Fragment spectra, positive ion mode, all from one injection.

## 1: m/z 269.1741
strong (>30%): 251.1638 [C15H23O3+ (H2O lost)] 233.1534 [C15H21O2+ (2 H2O lost)] 215.1431 [C15H19O+ (3 H2O lost)] 205.1592 [C14H21O+ (CH2O2 + H2O lost)] 195.1017 [C11H15O3+ (C4H10O lost)] 191.1431 [C13H19O+ (C2H6O3 lost)] 191.1068 [C12H15O2+ (C3H10O2 lost)] 189.1276 [C13H17O+ (C2H8O3 lost)] 187.1483 [C14H19+ (CH6O4 lost)] 167.1067 [C10H15O2+] 149.0961 [C10H13O+] 135.0806 [C9H11O+] 121.1013 107.0855 [C8H11+] 95.0854 [C7H11+] 81.0700 [C6H9+]
medium (5-30%): 252.1668 234.1571 215.0707 173.1325 [C13H17+ (C2H8O4 lost)] 145.1014 [C11H13+] 121.0650 [C8H9O+] 110.0714 109.1011 [C8H13+] 93.0698 [C7H9+] 84.0808 83.0493 [C5H7O+] 69.0701 [C5H9+]
Best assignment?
The ion is best explained as C15H25O4+. tR 177 s.

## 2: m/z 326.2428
strong (>30%): 326.2432 [precursor] 110.0713 [C5H8N3+]
medium (5-30%): 291.1948 281.2431 281.1681 280.2375 [C16H30N3O+ (CH2O2 lost)] 273.1847 156.0767 [C6H10N3O2+] 131.0858 [C10H11+] 123.0805 [C8H11O+] 121.1012 119.0856 [C9H11+] 112.0870 [C5H10N3+] 109.1012 [C8H13+] 109.0648 [C7H9O+] 107.0855 [C8H11+] 99.0804 [C6H11O+] 97.0647 [C6H9O+] 95.0855 [C7H11+] 95.0613 [C5H7N2+] 93.0698 [C7H9+] 86.0964 [C5H12N+] 84.0808 [C5H10N+] 81.0699 [C6H9+] 70.0654 [C4H8N+] 69.0701 [C5H9+] 67.0545 [C5H7+] 57.0340 [C3H5O+]
Identity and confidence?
Best ion formula, uncertain: C17H32N3O3+. tR 179 s.

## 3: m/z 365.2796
strong (>30%): 219.1743 [C15H23O+] 147.1129 [C6H15N2O2+]
medium (5-30%): 365.2816 [precursor] 220.1776 130.0864 [C6H12NO2+] 84.0808 [C5H10N+]
weak (<5%): 148.1161 86.0965 [C5H12N+] 81.0700
Annotation?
Likely formula C21H36N2O3 ([M+H]+, ion C21H37N2O3+). Class: Carboxylic acids and derivatives. tR 189 s.
Chance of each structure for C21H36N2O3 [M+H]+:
0.20 CC(C)(C)c1cc(CNCCCCC(N)C(=O)O)cc(C(C)(C)C)c1O (in silico)
0.80 none of these

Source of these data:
Organism or sample type: Mus musculus
Mass spectrometer: Q-Exactive
Preparation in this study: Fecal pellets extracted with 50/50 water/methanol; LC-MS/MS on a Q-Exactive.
Treatment: intermittent hypoxia (IHH)
Cage: 10
Genotype: LDLR knockout
Time: collection 1
Latitude and longitude as deposited: 32.84 N, 117.26 W
Setting: In chamber
Material: feces
Extract: 50/50 water/methanol
Medium: high-fat diet
Dose: 4 weeks
Project: Mouse Fecal Metabolites
Accession: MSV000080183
